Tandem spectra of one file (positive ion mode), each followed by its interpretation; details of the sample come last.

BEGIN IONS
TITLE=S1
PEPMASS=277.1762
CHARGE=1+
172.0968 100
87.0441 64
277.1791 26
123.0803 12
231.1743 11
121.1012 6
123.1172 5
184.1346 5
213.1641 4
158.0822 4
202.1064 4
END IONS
Tentative composition C12H25N2O5+. tR 4.0 min.
Annotated peaks: 87.0441: C4H7O2+ (C8H18N2O3 lost); 121.1012: C9H13+ (C3H12N2O5 lost); 123.0803: C8H11O+ (C4H14N2O4 lost); 123.1172: C9H15+ (C3H10N2O5 lost); 172.0968: C8H14NO3+ (C4H11NO2 lost); 202.1064: C9H16NO4+ (C3H9NO lost); 277.1791: C12H25N2O5+ (precursor)

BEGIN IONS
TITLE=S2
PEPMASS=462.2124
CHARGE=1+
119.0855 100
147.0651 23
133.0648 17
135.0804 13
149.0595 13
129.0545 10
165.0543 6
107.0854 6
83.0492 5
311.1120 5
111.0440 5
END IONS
Likely formula C24H28O8 ([M+NH4]+, ion C24H32NO8+). tR 4.0 min.
Annotated peaks: 83.0492: C5H7O+; 107.0854: C8H11+; 111.0440: C6H7O2+; 119.0855: C9H11+; 129.0545: C6H9O3+; 133.0648: C9H9O+; 135.0804: C9H11O+; 147.0651: C6H11O4+; 149.0595: C9H9O2+; 165.0543: C9H9O3+; 311.1120: C15H19O7+ (C9H13NO lost)

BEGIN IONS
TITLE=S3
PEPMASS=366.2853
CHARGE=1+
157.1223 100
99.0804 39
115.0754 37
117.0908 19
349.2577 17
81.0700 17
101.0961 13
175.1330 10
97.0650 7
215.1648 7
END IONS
Likely formula C18H36O6 ([M+NH4]+, ion C18H40NO6+). tR 4.1 min.
Annotated peaks: 81.0700: C6H9+; 97.0650: C6H9O+; 99.0804: C6H11O+; 101.0961: C6H13O+; 115.0754: C6H11O2+; 117.0908: C6H13O2+; 157.1223: C9H17O2+; 175.1330: C9H19O3+ (C9H21NO3 lost); 349.2577: C18H37O6+ (NH3 lost)
Structure candidates for C18H36O6 [M+NH4]+, most likely first: C=CCOCC(C)OCC(C)OCC(C)OCC(C)OCC(C)O (0.17); CC1COC(C)COC(C)COC(C)COC(C)COC(C)CO1 (0.11); 1,5,9,13,17,21-hexaoxacyclotetracosane, C1COCCCOCCCOCCCOCCCOCCCOC1 (0.07); C=CCOC(C)COC(C)COC(C)COC(C)COC(C)CO (0.04); not listed (0.61)

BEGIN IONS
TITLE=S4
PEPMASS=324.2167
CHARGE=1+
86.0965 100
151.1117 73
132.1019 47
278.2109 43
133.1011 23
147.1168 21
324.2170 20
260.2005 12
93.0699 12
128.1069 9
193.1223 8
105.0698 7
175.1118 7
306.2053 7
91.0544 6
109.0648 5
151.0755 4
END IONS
[M+H]+, C18H29NO4, C(C)C(C)C(NC(=O)CC1CCC(=O)C1CC=CCC)C(=O)O, JA-L-Ile [level 2] Regioisomers cannot be ruled out by MS2. tR 4.1 min.
Annotated peaks: 86.0965: C5H12N+; 91.0544: C7H7+; 93.0699: C7H9+; 105.0698: C8H9+; 109.0648: C7H9O+; 128.1069: C7H14NO+ (C11H16O3 lost); 132.1019: C6H14NO2+ (C12H16O2 lost); 133.1011: C10H13+ (C8H17NO4 lost); 147.1168: C11H15+ (C7H15NO4 lost); 151.0755: C9H11O2+ (C9H19NO2 lost); 151.1117: C10H15O+ (C8H15NO3 lost); 175.1118: C12H15O+ (C6H15NO3 lost); 193.1223: C12H17O2+ (C6H13NO2 lost); 260.2005: C17H26NO+ (CH2O2 + H2O lost); 278.2109: C17H28NO2+ (CH2O2 lost); 306.2053: C18H28NO3+ (H2O lost); 324.2170: C18H30NO4+ (precursor)

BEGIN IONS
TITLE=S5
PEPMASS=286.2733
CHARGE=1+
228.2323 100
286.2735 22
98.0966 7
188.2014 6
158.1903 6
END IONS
Likely formula C17H35NO2 ([M+H]+, ion C17H36NO2+). tR 4.2 min.
Annotated peaks: 98.0966: C6H12N+ (C11H24O2 lost); 158.1903: C10H24N+ (C7H12O2 lost); 188.2014: C11H26NO+ (C6H10O lost); 228.2323: C14H30NO+ (C3H6O lost); 286.2735: C17H36NO2+ (precursor)

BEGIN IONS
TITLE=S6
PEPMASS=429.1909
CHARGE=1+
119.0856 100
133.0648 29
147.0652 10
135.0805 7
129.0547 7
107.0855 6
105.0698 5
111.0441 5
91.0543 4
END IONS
Composition C24H29O7+; not identified further. tR 4.3 min.
Annotated peaks: 91.0543: C7H7+; 105.0698: C8H9+; 107.0855: C8H11+; 111.0441: C6H7O2+; 119.0856: C9H11+; 129.0547: C6H9O3+; 133.0648: C9H9O+; 135.0805: C9H11O+; 147.0652: C6H11O4+

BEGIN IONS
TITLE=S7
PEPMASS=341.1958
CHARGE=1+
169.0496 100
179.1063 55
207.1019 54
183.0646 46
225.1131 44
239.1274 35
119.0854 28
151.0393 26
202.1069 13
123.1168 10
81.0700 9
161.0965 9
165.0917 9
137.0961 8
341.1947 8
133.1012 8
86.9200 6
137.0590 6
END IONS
Likely formula C18H28O6 ([M+H]+, ion C18H29O6+). tR 4.4 min.
Annotated peaks: 81.0700: C6H9+; 119.0854: C9H11+; 123.1168: C9H15+; 133.1012: C10H13+; 137.0590: C8H9O2+; 137.0961: C9H13O+; 151.0393: C8H7O3+ (C10H22O3 lost); 161.0965: C11H13O+ (C7H16O5 lost); 165.0917: C10H13O2+ (C8H16O4 lost); 169.0496: C8H9O4+ (C10H20O2 lost); 179.1063: C11H15O2+ (C7H14O4 lost); 183.0646: C9H11O4+ (C9H18O2 lost); 207.1019: C12H15O3+ (C6H14O3 lost); 225.1131: C12H17O4+ (C6H12O2 lost); 239.1274: C13H19O4+ (C5H10O2 lost); 341.1947: C18H29O6+ (precursor)

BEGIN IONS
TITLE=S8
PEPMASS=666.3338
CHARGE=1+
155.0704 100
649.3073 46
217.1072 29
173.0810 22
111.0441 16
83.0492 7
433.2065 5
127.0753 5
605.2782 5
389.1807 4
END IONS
Likely formula C30H48O15 ([M+NH4]+, ion C30H52NO15+). tR 4.5 min.
Annotated peaks: 83.0492: C5H7O+; 111.0441: C6H7O2+; 127.0753: C7H11O2+; 155.0704: C8H11O3+; 173.0810: C8H13O4+; 217.1072: C10H17O5+; 389.1807: C18H29O9+; 433.2065: C20H33O10+; 605.2782: C28H45O14+ (C2H7NO lost); 649.3073: C30H49O15+ (NH3 lost)
Structure candidates for C30H48O15 [M+NH4]+, most likely first: O=C1CCCCC(=O)OCCOCCOC(=O)CCCCC(=O)OCCOCCOC(=O)CCCCC(=O)OCCOCCO1 (in silico) (0.21); not listed (0.79)

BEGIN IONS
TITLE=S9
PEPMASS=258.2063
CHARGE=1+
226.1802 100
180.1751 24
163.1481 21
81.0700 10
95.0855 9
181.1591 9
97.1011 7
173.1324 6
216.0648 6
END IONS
Likely formula C14H27NO3 ([M+H]+, ion C14H28NO3+). tR 4.5 min.
Annotated peaks: 81.0700: C6H9+ (C8H19NO3 lost); 95.0855: C7H11+ (C7H17NO3 lost); 97.1011: C7H13+ (C7H15NO3 lost); 163.1481: C12H19+ (C2H9NO3 lost); 173.1324: C13H17+ (CH11NO3 lost); 180.1751: C12H22N+ (C2H6O3 lost); 181.1591: C12H21O+ (C2H7NO2 lost); 226.1802: C13H24NO2+ (CH4O lost)
Structure candidates for C14H27NO3 [M+H]+, most likely first: COC(=O)CCCCCCCCCCCC(N)=O (in silico) (0.09); 14-amino-14-oxotetradecanoic acid, NC(=O)CCCCCCCCCCCCC(=O)O (in silico) (0.03); not listed (0.88)

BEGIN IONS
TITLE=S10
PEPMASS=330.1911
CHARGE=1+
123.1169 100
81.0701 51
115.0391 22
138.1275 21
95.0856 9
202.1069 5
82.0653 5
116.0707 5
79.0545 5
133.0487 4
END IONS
Likely formula C16H27NO6 ([M+H]+, ion C16H28NO6+). tR 4.6 min.
Annotated peaks: 79.0545: C6H7+; 81.0701: C6H9+; 82.0653: C5H8N+; 95.0856: C7H11+; 115.0391: C5H7O3+; 116.0707: C5H10NO2+; 123.1169: C9H15+; 133.0487: C5H9O4+ (C11H19NO2 lost); 138.1275: C9H16N+ (C7H12O6 lost); 202.1069: C9H16NO4+ (C7H12O2 lost)

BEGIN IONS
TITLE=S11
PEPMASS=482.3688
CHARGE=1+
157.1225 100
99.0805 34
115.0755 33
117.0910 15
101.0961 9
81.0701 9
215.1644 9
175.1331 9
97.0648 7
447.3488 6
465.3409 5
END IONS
Likely formula C24H48O8 ([M+NH4]+, ion C24H52NO8+). tR 4.8 min.
Annotated peaks: 81.0701: C6H9+; 97.0648: C6H9O+; 99.0805: C6H11O+; 101.0961: C6H13O+; 115.0755: C6H11O2+; 117.0910: C6H13O2+; 157.1225: C9H17O2+; 175.1331: C9H19O3+; 215.1644: C12H23O3+; 465.3409: C24H49O8+ (NH3 lost)
Structure candidates for C24H48O8 [M+NH4]+, most likely first: C=CCOCC(C)OCC(C)OCC(C)OCC(C)OCC(C)OCC(C)OCC(C)O (in silico) (0.16); 1,5,9,13,17,21,25,29-octaoxacyclodotriacontane, C1COCCCOCCCOCCCOCCCOCCCOCCCOCCCOC1 (0.05); CCC(C)(C)C(=O)OCCCOCCCOCCCOCCCOCCCOCCCO (0.05); not listed (0.74)

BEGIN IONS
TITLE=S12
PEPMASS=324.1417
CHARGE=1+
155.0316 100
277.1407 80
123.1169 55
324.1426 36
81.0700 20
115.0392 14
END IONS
Likely formula C14H23NO6 ([M+Na]+, ion C14H23NNaO6+). tR 4.9 min.
Annotated peaks: 81.0700: C6H9+; 115.0392: C5H7O3+; 123.1169: C9H15+; 155.0316: C5H8NaO4+ (C9H15NO2 lost); 324.1426: C14H23NNaO6+ (precursor)

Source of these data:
Sample origin: Zea mays
MS platform: Q-Exactive
Study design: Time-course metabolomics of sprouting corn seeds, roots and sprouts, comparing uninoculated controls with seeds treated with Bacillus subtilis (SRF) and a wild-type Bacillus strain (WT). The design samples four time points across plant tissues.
Preparation in this study: Plant tissue extracts analysed by untargeted LC-MS/MS on a Q-Exactive.
Material: root
Treatment: uninoculated control
Time: time point T4
Title: Corn Time Laps II
